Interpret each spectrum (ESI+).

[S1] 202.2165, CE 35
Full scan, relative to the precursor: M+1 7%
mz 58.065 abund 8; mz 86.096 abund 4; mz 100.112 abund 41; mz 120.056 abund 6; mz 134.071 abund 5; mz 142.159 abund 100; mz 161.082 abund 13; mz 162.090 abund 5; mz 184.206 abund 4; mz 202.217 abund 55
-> Likely formula C12H27NO ([M+H]+, ion C12H28NO+). tR 10.3 min.
Annotated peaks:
- 58.065 = C3H8N+ loss of C9H20O
- 100.112 = C6H14N+ loss of C6H14O
- 142.159 = C9H20N+ loss of C3H8O
- 202.217 = C12H28NO+ precursor
Candidates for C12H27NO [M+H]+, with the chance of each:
- 4-(dibutylamino)butan-2-ol, CCCCN(CCCC)CCC(C)O (in silico), p=0.17
- not listed, p=0.83

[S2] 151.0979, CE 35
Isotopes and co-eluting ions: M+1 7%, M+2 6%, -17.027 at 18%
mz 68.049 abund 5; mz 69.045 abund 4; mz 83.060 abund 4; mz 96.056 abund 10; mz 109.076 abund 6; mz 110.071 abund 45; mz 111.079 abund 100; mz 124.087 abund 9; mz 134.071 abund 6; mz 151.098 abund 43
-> The ion is C7H11N4+. tR 10.3 min.
Annotated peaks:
- 68.049 = C4H6N+ loss of C3H5N3
- 83.060 = C4H7N2+ loss of C3H4N2
- 96.056 = C4H6N3+ loss of C3H5N
- 109.076 = C6H9N2+ loss of CH2N2
- 110.071 = C5H8N3+ loss of C2H3N
- 124.087 = C6H10N3+ loss of HCN
- 134.071 = C7H8N3+ loss of NH3
- 151.098 = C7H11N4+ precursor

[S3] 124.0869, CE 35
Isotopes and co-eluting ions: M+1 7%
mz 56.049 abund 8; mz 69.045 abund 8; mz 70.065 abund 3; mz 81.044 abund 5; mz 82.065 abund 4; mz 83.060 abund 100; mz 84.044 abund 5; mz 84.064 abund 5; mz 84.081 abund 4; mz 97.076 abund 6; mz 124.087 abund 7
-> The ion is C6H10N3+. tR 10.3 min.
Annotated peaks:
- 56.049 = C3H6N+ loss of C3H4N2
- 69.045 = C3H5N2+ loss of C3H5N
- 81.044 = C4H5N2+ loss of C2H5N
- 83.060 = C4H7N2+ loss of C2H3N
- 84.081 = C5H10N+ loss of CN2
- 97.076 = C5H9N2+ loss of HCN
- 124.087 = C6H10N3+ precursor

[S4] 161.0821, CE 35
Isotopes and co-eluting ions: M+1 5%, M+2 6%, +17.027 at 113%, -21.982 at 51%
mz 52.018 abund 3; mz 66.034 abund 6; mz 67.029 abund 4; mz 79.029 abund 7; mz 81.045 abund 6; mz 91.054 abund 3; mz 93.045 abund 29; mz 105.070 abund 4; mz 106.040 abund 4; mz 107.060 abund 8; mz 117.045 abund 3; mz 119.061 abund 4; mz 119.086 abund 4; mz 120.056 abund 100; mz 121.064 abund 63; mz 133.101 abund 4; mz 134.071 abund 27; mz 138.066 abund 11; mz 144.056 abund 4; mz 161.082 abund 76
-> The ion is C8H9N4+. tR 10.3 min.
Annotated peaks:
- 66.034 = C4H4N+ loss of C4H5N3
- 67.029 = C3H3N2+ loss of C5H6N2
- 79.029 = C4H3N2+ loss of C4H6N2
- 81.045 = C4H5N2+ loss of C4H4N2
- 93.045 = C5H5N2+ loss of C3H4N2
- 107.060 = C6H7N2+ loss of C2H2N2
- 120.056 = C6H6N3+ loss of C2H3N
- 121.064 = C6H7N3+•
- 134.071 = C7H8N3+ loss of HCN
- 144.056 = C8H6N3+ loss of NH3
- 161.082 = C8H9N4+ precursor

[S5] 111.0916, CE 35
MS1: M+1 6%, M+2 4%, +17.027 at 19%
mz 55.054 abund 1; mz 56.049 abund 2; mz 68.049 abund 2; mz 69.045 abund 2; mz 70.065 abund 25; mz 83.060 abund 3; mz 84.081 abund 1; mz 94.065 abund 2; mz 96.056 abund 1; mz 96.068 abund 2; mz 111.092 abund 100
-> The ion is C6H11N2+. tR 10.3 min.
Annotated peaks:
- 56.049 = C3H6N+ loss of C3H5N
- 68.049 = C4H6N+ loss of C2H5N
- 69.045 = C3H5N2+ loss of C3H6
- 70.065 = C4H8N+ loss of C2H3N
- 83.060 = C4H7N2+ loss of C2H4
- 94.065 = C6H8N+ loss of NH3
- 111.092 = C6H11N2+ precursor

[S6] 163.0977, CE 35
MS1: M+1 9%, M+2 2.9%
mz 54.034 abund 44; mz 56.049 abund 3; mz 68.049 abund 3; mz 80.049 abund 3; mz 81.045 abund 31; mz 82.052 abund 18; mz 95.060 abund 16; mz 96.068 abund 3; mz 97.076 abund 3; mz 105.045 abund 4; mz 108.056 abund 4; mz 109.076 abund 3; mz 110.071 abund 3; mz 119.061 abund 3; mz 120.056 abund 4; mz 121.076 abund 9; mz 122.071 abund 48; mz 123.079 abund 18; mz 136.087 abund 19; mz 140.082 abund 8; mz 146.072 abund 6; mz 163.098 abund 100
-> The ion is C8H11N4+. tR 10.3 min.
Annotated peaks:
- 54.034 = C3H4N+ loss of C5H7N3
- 56.049 = C3H6N+ loss of C5H5N3
- 68.049 = C4H6N+ loss of C4H5N3
- 80.049 = C5H6N+ loss of C3H5N3
- 81.045 = C4H5N2+ loss of C4H6N2
- 95.060 = C5H7N2+ loss of C3H4N2
- 97.076 = C5H9N2+ loss of C3H2N2
- 105.045 = C6H5N2+ loss of C2H6N2
- 108.056 = C5H6N3+ loss of C3H5N
- 109.076 = C6H9N2+ loss of C2H2N2
- 110.071 = C5H8N3+ loss of C3H3N
- 119.061 = C7H7N2+ loss of CH4N2
- 120.056 = C6H6N3+ loss of C2H5N
- 121.076 = C7H9N2+ loss of CH2N2
- 122.071 = C6H8N3+ loss of C2H3N
- 123.079 = C6H9N3+•
- 136.087 = C7H10N3+ loss of HCN
- 146.072 = C8H8N3+ loss of NH3
- 163.098 = C8H11N4+ precursor

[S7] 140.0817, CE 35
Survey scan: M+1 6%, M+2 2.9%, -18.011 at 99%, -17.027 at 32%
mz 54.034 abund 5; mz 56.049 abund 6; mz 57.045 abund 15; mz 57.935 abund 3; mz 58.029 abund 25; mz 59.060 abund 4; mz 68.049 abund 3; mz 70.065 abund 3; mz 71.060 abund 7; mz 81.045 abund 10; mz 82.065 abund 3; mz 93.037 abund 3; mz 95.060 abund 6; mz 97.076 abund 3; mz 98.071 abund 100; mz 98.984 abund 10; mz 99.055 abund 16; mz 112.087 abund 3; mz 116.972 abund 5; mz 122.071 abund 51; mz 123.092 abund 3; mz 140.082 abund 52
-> The ion is C6H10N3O+. tR 10.3 min.
Annotated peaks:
- 54.034 = C3H4N+ loss of C3H6N2O
- 56.049 = C3H6N+ loss of C3H4N2O
- 57.045 = C2H5N2+ loss of C4H5NO
- 58.029 = C2H4NO+ loss of C4H6N2
- 71.060 = C3H7N2+ loss of C3H3NO
- 81.045 = C4H5N2+ loss of C2H5NO
- 95.060 = C5H7N2+ loss of CH3NO
- 98.071 = C4H8N3+ loss of C2H2O
- 99.055 = C4H7N2O+ loss of C2H3N
- 122.071 = C6H8N3+ loss of H2O
- 140.082 = C6H10N3O+ precursor

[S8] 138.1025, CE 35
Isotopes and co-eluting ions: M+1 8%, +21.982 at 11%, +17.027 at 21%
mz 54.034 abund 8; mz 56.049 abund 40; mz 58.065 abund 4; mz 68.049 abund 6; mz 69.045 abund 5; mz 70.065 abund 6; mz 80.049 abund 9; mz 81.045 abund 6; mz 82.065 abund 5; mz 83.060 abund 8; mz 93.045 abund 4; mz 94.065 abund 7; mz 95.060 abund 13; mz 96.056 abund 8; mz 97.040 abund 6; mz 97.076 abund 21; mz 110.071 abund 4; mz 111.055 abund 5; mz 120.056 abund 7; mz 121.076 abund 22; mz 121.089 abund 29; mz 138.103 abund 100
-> The ion is C7H12N3+. tR 10.3 min.
Annotated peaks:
- 54.034 = C3H4N+ loss of C4H8N2
- 56.049 = C3H6N+ loss of C4H6N2
- 58.065 = C3H8N+ loss of C4H4N2
- 68.049 = C4H6N+ loss of C3H6N2
- 69.045 = C3H5N2+ loss of C4H7N
- 70.065 = C4H8N+ loss of C3H4N2
- 80.049 = C5H6N+ loss of C2H6N2
- 81.045 = C4H5N2+ loss of C3H7N
- 82.065 = C5H8N+ loss of C2H4N2
- 83.060 = C4H7N2+ loss of C3H5N
- 93.045 = C5H5N2+ loss of C2H7N
- 94.065 = C6H8N+ loss of CH4N2
- 95.060 = C5H7N2+ loss of C2H5N
- 96.056 = C4H6N3+ loss of C3H6
- 97.076 = C5H9N2+ loss of C2H3N
- 110.071 = C5H8N3+ loss of C2H4
- 121.076 = C7H9N2+ loss of NH3
- 138.103 = C7H12N3+ precursor

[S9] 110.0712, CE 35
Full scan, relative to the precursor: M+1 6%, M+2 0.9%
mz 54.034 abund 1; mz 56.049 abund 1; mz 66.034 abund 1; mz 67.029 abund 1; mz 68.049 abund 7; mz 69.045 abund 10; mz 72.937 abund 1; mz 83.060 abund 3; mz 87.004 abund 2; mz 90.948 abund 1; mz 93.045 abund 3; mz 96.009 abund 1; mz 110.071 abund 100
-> The ion is C5H8N3+. tR 10.3 min.
Annotated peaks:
- 54.034 = C3H4N+ loss of C2H4N2
- 56.049 = C3H6N+ loss of C2H2N2
- 66.034 = C4H4N+ loss of CH4N2
- 67.029 = C3H3N2+ loss of C2H5N
- 68.049 = C4H6N+ loss of CH2N2
- 69.045 = C3H5N2+ loss of C2H3N
- 83.060 = C4H7N2+ loss of HCN
- 93.045 = C5H5N2+ loss of NH3
- 110.071 = C5H8N3+ precursor

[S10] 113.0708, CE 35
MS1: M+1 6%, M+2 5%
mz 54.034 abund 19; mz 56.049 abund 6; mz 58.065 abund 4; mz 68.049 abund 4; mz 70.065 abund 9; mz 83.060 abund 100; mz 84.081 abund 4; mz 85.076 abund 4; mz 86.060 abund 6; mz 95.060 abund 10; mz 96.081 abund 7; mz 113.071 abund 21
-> Likely formula C5H8N2O ([M+H]+, ion C5H9N2O+). tR 10.3 min.
Annotated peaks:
- 54.034 = C3H4N+ loss of C2H5NO
- 56.049 = C3H6N+ loss of C2H3NO
- 58.065 = C3H8N+ loss of C2HNO
- 70.065 = C4H8N+ loss of HNCO
- 83.060 = C4H7N2+ loss of CH2O
- 85.076 = C4H9N2+ loss of CO
- 86.060 = C4H8NO+ loss of HCN
- 95.060 = C5H7N2+ loss of H2O
- 113.071 = C5H9N2O+ precursor

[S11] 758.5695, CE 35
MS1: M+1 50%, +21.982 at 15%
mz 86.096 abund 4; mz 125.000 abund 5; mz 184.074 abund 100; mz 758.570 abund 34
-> Lipid PC 34:2 (C42H80NO8P, [M+H]+); chains and positions are not fixed. tR 10.3 min.
Annotated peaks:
- 86.096 = C5H12N+
- 125.000 = C2H6O4P+
- 184.074 = C5H15NO4P+
- 758.570 = C42H81NO8P+ precursor

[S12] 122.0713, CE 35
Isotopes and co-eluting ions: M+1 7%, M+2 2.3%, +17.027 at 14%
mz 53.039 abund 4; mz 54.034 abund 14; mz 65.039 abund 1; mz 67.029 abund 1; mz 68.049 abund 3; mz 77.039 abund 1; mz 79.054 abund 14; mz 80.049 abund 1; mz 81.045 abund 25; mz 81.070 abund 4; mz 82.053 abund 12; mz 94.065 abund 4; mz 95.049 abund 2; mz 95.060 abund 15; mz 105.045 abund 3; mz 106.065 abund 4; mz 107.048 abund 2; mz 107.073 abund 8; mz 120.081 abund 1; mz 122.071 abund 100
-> The ion is C6H8N3+. tR 10.4 min.
Annotated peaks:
- 53.039 = C4H5+ loss of C2H3N3
- 54.034 = C3H4N+ loss of C3H4N2
- 65.039 = C5H5+ loss of CH3N3
- 67.029 = C3H3N2+ loss of C3H5N
- 68.049 = C4H6N+ loss of C2H2N2
- 80.049 = C5H6N+ loss of CH2N2
- 81.045 = C4H5N2+ loss of C2H3N
- 95.060 = C5H7N2+ loss of HCN
- 105.045 = C6H5N2+ loss of NH3
- 122.071 = C6H8N3+ precursor

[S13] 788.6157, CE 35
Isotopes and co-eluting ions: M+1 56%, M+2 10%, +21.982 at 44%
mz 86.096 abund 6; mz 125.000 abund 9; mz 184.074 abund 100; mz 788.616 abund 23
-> Lipid: PC 36:1 (C44H86NO8P, [M+H]+). Sum composition; the individual chains are not resolved. tR 10.4 min.
Annotated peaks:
- 86.096 = C5H12N+
- 125.000 = C2H6O4P+
- 184.074 = C5H15NO4P+
- 788.616 = C44H87NO8P+ precursor

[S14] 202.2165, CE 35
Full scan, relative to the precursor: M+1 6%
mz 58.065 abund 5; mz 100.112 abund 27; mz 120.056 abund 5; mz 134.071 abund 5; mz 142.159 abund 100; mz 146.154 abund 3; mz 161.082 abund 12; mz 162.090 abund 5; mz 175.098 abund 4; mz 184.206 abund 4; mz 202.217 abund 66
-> Likely formula C12H27NO ([M+H]+, ion C12H28NO+). Class: Organonitrogen compounds. tR 10.4 min.
Annotated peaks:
- 58.065 = C3H8N+ loss of C9H20O
- 100.112 = C6H14N+ loss of C6H14O
- 142.159 = C9H20N+ loss of C3H8O
- 184.206 = C12H26N+ loss of H2O
- 202.217 = C12H28NO+ precursor
Candidates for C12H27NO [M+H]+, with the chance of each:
- 4-(dibutylamino)butan-2-ol, CCCCN(CCCC)CCC(C)O (in silico), p=0.17
- not listed, p=0.83

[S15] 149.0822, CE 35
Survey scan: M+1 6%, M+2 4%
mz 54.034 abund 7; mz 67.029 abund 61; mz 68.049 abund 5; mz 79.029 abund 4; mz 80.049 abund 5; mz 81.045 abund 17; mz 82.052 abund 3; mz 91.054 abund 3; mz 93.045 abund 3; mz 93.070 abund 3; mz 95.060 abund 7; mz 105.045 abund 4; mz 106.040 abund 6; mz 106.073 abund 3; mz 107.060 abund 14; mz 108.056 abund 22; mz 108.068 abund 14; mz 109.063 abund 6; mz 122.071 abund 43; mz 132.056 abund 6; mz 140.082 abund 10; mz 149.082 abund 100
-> The ion is C7H9N4+. tR 10.4 min.
Annotated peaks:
- 54.034 = C3H4N+ loss of C4H5N3
- 67.029 = C3H3N2+ loss of C4H6N2
- 68.049 = C4H6N+ loss of C3H3N3
- 79.029 = C4H3N2+ loss of C3H6N2
- 80.049 = C5H6N+ loss of C2H3N3
- 81.045 = C4H5N2+ loss of C3H4N2
- 93.045 = C5H5N2+ loss of C2H4N2
- 95.060 = C5H7N2+ loss of C2H2N2
- 105.045 = C6H5N2+ loss of CH4N2
- 106.040 = C5H4N3+ loss of C2H5N
- 107.060 = C6H7N2+ loss of CH2N2
- 108.056 = C5H6N3+ loss of C2H3N
- 108.068 = C6H8N2+•
- 122.071 = C6H8N3+ loss of HCN
- 132.056 = C7H6N3+ loss of NH3
- 149.082 = C7H9N4+ precursor

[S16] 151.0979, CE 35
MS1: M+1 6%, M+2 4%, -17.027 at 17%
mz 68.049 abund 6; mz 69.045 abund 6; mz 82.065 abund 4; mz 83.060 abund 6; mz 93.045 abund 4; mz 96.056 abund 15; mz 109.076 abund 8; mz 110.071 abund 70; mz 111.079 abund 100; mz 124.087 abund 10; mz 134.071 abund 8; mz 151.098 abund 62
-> The ion is C7H11N4+. tR 10.4 min.
Annotated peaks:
- 68.049 = C4H6N+ loss of C3H5N3
- 69.045 = C3H5N2+ loss of C4H6N2
- 83.060 = C4H7N2+ loss of C3H4N2
- 96.056 = C4H6N3+ loss of C3H5N
- 109.076 = C6H9N2+ loss of CH2N2
- 110.071 = C5H8N3+ loss of C2H3N
- 124.087 = C6H10N3+ loss of HCN
- 134.071 = C7H8N3+ loss of NH3
- 151.098 = C7H11N4+ precursor

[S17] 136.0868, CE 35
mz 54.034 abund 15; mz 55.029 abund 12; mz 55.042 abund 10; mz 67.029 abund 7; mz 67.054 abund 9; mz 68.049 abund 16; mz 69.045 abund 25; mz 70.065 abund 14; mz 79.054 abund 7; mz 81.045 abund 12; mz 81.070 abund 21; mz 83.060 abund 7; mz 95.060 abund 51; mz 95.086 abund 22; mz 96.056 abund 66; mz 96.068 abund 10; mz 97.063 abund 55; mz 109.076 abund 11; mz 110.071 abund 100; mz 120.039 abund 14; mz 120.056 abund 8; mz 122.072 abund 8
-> The ion is C7H10N3+. Possibly formed in the source. tR 10.4 min.
Annotated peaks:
- 54.034 = C3H4N+ loss of C4H6N2
- 55.029 = C2H3N2+ loss of C5H7N
- 67.029 = C3H3N2+ loss of C4H7N
- 67.054 = C5H7+ loss of C2H3N3
- 68.049 = C4H6N+ loss of C3H4N2
- 69.045 = C3H5N2+ loss of C4H5N
- 70.065 = C4H8N+ loss of C3H2N2
- 79.054 = C6H7+ loss of CH3N3
- 81.045 = C4H5N2+ loss of C3H5N
- 81.070 = C6H9+ loss of CHN3
- 83.060 = C4H7N2+ loss of C3H3N
- 95.060 = C5H7N2+ loss of C2H3N
- 96.056 = C4H6N3+ loss of C3H4
- 109.076 = C6H9N2+ loss of HCN
- 110.071 = C5H8N3+ loss of C2H2
- 120.056 = C6H6N3+ loss of CH4

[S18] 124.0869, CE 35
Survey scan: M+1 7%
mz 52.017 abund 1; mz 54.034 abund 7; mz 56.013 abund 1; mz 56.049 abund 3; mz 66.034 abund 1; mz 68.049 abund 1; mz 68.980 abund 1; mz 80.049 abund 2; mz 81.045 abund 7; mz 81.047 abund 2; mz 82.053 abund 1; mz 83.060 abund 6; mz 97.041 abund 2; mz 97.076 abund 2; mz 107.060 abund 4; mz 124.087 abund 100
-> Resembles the [M+H]+ spectrum of 5-methylcytosine (Cc1cnc(=O)[nH]c1N, m/z 126.0662); the precursor differs by +CH2 -O. That gives C6H9N3 ([M+H]+). Treat the relationship as a lead only. tR 10.4 min.
Annotated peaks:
- 54.034 = C3H4N+ loss of C3H6N2
- 56.049 = C3H6N+ loss of C3H4N2
- 66.034 = C4H4N+ loss of C2H6N2
- 80.049 = C5H6N+ loss of CH4N2
- 81.045 = C4H5N2+ loss of C2H5N
- 83.060 = C4H7N2+ loss of C2H3N
- 107.060 = C6H7N2+ loss of NH3
- 124.087 = C6H10N3+ precursor

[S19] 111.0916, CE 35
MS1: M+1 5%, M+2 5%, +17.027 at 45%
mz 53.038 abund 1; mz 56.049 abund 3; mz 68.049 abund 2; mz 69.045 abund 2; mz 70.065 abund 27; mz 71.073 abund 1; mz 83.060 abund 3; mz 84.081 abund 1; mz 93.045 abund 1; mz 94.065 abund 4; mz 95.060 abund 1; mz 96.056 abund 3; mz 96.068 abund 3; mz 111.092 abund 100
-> The ion is C6H11N2+. tR 10.4 min.
Annotated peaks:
- 56.049 = C3H6N+ loss of C3H5N
- 68.049 = C4H6N+ loss of C2H5N
- 69.045 = C3H5N2+ loss of C3H6
- 70.065 = C4H8N+ loss of C2H3N
- 83.060 = C4H7N2+ loss of C2H4
- 84.081 = C5H10N+ loss of HCN
- 94.065 = C6H8N+ loss of NH3
- 95.060 = C5H7N2+ loss of CH4
- 111.092 = C6H11N2+ precursor

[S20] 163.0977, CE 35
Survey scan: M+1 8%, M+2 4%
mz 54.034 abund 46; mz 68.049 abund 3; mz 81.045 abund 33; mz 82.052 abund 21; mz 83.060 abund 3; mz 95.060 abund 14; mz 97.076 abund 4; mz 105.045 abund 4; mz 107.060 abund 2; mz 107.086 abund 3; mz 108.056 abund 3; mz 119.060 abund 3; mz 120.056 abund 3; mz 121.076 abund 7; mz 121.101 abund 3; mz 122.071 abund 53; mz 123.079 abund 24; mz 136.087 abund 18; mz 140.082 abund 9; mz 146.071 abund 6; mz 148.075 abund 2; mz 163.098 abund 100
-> The ion is C8H11N4+. tR 10.4 min.
Annotated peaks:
- 54.034 = C3H4N+ loss of C5H7N3
- 68.049 = C4H6N+ loss of C4H5N3
- 81.045 = C4H5N2+ loss of C4H6N2
- 83.060 = C4H7N2+ loss of C4H4N2
- 95.060 = C5H7N2+ loss of C3H4N2
- 97.076 = C5H9N2+ loss of C3H2N2
- 105.045 = C6H5N2+ loss of C2H6N2
- 107.060 = C6H7N2+ loss of C2H4N2
- 108.056 = C5H6N3+ loss of C3H5N
- 119.060 = C7H7N2+ loss of CH4N2
- 120.056 = C6H6N3+ loss of C2H5N
- 121.076 = C7H9N2+ loss of CH2N2
- 122.071 = C6H8N3+ loss of C2H3N
- 123.079 = C6H9N3+•
- 136.087 = C7H10N3+ loss of HCN
- 146.071 = C8H8N3+ loss of NH3
- 163.098 = C8H11N4+ precursor

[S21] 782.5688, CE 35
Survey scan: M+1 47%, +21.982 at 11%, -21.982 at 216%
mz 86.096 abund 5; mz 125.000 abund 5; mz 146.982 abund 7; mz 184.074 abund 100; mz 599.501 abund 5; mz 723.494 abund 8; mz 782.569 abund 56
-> The ion is C42H82NNaO8P+. Class: Glycerophospholipids. tR 10.4 min.
Annotated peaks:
- 86.096 = C5H12N+
- 146.982 = C2H5NaO4P+
- 723.494 = C39H73NaO8P+ loss of C3H9N
- 782.569 = C42H82NNaO8P+ precursor

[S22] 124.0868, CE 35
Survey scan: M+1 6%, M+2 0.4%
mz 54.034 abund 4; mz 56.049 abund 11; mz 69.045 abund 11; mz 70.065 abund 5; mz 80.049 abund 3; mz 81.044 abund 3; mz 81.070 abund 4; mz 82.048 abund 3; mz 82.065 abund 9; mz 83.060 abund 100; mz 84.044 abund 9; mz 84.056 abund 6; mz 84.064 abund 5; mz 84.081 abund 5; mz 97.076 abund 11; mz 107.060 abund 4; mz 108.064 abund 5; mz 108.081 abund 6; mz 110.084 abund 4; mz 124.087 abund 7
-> The ion is C6H10N3+. tR 10.4 min.
Annotated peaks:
- 56.049 = C3H6N+ loss of C3H4N2
- 69.045 = C3H5N2+ loss of C3H5N
- 70.065 = C4H8N+ loss of C2H2N2
- 82.065 = C5H8N+ loss of CH2N2
- 83.060 = C4H7N2+ loss of C2H3N
- 84.056 = C3H6N3+ loss of C3H4
- 84.081 = C5H10N+ loss of CN2
- 97.076 = C5H9N2+ loss of HCN
- 124.087 = C6H10N3+ precursor

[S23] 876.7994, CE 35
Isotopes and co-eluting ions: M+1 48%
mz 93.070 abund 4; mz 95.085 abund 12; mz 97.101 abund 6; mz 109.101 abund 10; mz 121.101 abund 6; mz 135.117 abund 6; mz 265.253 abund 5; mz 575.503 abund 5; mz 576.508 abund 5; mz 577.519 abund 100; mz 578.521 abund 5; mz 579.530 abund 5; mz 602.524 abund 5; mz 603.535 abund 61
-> Lipid: TG 52:2 (C55H102O6, [M+NH4]+). tR 10.4 min.
Annotated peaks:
- 95.085 = C7H11+
- 97.101 = C7H13+
- 109.101 = C8H13+
- 121.101 = C9H13+
- 135.117 = C10H15+
- 265.253 = C18H33O+
- 575.503 = C37H67O4+
- 577.519 = C37H69O4+
- 603.535 = C39H71O4+

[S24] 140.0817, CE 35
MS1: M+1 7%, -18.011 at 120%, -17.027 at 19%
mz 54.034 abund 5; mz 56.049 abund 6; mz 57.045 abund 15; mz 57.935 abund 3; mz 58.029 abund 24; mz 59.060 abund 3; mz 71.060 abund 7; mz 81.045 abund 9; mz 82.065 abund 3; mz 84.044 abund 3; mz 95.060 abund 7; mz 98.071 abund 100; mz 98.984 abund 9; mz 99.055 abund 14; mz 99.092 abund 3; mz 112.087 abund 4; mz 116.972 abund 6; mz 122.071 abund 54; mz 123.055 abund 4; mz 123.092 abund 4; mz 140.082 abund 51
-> The ion is C6H10N3O+. tR 10.4 min.
Annotated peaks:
- 54.034 = C3H4N+ loss of C3H6N2O
- 56.049 = C3H6N+ loss of C3H4N2O
- 57.045 = C2H5N2+ loss of C4H5NO
- 58.029 = C2H4NO+ loss of C4H6N2
- 71.060 = C3H7N2+ loss of C3H3NO
- 81.045 = C4H5N2+ loss of C2H5NO
- 95.060 = C5H7N2+ loss of CH3NO
- 98.071 = C4H8N3+ loss of C2H2O
- 99.055 = C4H7N2O+ loss of C2H3N
- 122.071 = C6H8N3+ loss of H2O
- 140.082 = C6H10N3O+ precursor

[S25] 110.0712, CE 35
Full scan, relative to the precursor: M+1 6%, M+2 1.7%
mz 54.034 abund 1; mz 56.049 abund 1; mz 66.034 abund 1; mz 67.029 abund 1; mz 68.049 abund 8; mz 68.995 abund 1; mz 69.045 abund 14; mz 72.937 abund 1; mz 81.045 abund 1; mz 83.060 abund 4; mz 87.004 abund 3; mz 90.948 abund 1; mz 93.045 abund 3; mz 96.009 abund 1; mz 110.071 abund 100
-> The ion is C5H8N3+. tR 10.4 min.
Annotated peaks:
- 54.034 = C3H4N+ loss of C2H4N2
- 56.049 = C3H6N+ loss of C2H2N2
- 66.034 = C4H4N+ loss of CH4N2
- 67.029 = C3H3N2+ loss of C2H5N
- 68.049 = C4H6N+ loss of CH2N2
- 69.045 = C3H5N2+ loss of C2H3N
- 81.045 = C4H5N2+ loss of CH3N
- 83.060 = C4H7N2+ loss of HCN
- 93.045 = C5H5N2+ loss of NH3
- 110.071 = C5H8N3+ precursor

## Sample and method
Organism or sample type: Homo sapiens
Instrument: Thermo Orbitrap Fusion Lumos Tribrid
Method: reversed-phase positive mode
Material: pre-infusion CD19 CAR-T cells
Clinical group: leukemia
Sample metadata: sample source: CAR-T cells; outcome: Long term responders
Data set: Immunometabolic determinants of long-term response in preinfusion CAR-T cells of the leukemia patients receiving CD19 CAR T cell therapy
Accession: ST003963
